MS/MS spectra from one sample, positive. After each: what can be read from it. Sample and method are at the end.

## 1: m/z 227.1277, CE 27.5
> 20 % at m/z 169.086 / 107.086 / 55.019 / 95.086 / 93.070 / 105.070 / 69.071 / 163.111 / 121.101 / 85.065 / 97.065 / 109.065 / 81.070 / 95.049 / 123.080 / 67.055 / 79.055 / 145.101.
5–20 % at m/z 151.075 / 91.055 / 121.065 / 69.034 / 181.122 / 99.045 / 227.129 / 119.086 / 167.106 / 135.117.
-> C12H19O4+; most likely C12H18O4 as [M+H]+. No structure assigned. Confidence 0.91.

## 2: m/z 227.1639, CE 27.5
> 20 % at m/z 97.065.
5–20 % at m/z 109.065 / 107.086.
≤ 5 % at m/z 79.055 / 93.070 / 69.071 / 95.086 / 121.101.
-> Fragment formulas: 109.065 C7H9O+, 107.086 C8H11+, 97.065 C6H9O+. C13H23O3+; most likely C13H22O3 as [M+H]+. No structure assigned. Confidence 0.95.

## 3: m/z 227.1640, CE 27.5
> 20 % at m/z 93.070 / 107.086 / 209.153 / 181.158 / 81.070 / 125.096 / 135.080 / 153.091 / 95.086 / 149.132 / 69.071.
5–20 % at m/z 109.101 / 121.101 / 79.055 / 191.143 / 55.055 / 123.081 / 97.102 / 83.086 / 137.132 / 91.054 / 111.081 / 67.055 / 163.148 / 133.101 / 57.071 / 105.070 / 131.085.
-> The ion is C13H23O3+. Confidence 1.00.

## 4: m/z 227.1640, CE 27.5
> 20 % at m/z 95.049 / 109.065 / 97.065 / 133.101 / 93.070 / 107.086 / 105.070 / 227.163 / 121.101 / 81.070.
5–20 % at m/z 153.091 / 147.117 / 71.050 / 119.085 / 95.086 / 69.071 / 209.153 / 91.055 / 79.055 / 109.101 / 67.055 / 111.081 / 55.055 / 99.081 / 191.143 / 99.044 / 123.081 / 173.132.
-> C13H23O3+; most likely C13H22O3 as [M+H]+. No structure assigned. Confidence 0.92.

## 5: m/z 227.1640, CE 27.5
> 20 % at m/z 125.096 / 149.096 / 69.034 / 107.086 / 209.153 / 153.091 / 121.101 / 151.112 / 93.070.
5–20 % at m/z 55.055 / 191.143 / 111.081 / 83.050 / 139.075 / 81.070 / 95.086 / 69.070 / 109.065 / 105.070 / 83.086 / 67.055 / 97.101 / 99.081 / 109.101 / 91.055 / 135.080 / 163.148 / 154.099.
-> C13H23O3+; most likely C13H22O3 as [M+H]+. No structure assigned. Confidence 0.97.

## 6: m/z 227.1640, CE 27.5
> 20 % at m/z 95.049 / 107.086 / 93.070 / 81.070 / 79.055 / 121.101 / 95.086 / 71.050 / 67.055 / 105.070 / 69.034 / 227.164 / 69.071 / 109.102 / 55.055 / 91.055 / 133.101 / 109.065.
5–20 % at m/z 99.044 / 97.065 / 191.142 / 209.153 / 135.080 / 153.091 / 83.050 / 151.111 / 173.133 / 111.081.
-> C13H23O3+; most likely C13H22O3 as [M+H]+. No structure assigned. Confidence 0.91.

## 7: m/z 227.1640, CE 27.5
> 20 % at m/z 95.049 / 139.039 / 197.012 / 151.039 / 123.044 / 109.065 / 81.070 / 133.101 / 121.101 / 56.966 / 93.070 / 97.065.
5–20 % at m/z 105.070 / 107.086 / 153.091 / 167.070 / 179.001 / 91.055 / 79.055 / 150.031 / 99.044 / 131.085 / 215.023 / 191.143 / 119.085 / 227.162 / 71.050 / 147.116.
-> The ion is C13H23O3+. Confidence 0.97.

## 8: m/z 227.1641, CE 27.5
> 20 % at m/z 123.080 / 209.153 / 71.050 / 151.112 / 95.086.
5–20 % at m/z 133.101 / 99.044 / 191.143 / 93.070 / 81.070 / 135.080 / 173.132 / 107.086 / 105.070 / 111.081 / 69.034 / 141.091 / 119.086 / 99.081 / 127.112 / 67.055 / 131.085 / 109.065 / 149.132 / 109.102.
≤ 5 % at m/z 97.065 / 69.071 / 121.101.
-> C13H23O3+; most likely C13H22O3 as [M+H]+. No structure assigned. Confidence 0.95.

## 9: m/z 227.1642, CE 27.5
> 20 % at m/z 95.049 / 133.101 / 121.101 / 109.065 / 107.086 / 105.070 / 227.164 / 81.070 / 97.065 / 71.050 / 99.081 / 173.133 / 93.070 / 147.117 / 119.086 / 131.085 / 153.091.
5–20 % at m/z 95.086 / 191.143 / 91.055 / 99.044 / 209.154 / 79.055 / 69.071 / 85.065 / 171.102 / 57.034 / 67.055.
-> C13H23O3+; most likely C13H22O3 as [M+H]+. No structure assigned. Confidence 0.93.

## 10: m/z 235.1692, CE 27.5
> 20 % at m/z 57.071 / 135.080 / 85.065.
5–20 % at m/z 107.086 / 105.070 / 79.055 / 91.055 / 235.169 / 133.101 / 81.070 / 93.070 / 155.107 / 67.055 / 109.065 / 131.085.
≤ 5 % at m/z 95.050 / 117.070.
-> The ion is C15H23O2+. Confidence 1.00.

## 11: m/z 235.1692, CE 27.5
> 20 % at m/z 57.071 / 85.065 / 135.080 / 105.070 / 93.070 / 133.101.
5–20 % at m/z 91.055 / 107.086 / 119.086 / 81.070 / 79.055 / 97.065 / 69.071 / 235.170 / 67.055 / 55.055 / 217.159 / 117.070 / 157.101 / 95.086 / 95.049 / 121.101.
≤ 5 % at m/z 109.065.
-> The ion is C15H23O2+. Confidence 1.00.

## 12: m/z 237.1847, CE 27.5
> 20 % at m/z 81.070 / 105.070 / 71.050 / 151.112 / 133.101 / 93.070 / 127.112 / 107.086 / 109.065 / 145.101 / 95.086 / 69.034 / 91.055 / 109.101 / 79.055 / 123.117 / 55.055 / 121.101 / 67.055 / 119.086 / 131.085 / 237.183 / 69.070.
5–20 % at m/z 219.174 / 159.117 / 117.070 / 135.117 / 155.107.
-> The ion is C15H25O2+. Confidence 1.00.

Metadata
Study organism: Illicium henryi
Instrument: Q Exactive
Data set: Reference metabolome of Illicium henryi, several tissues, redundant spectra removed
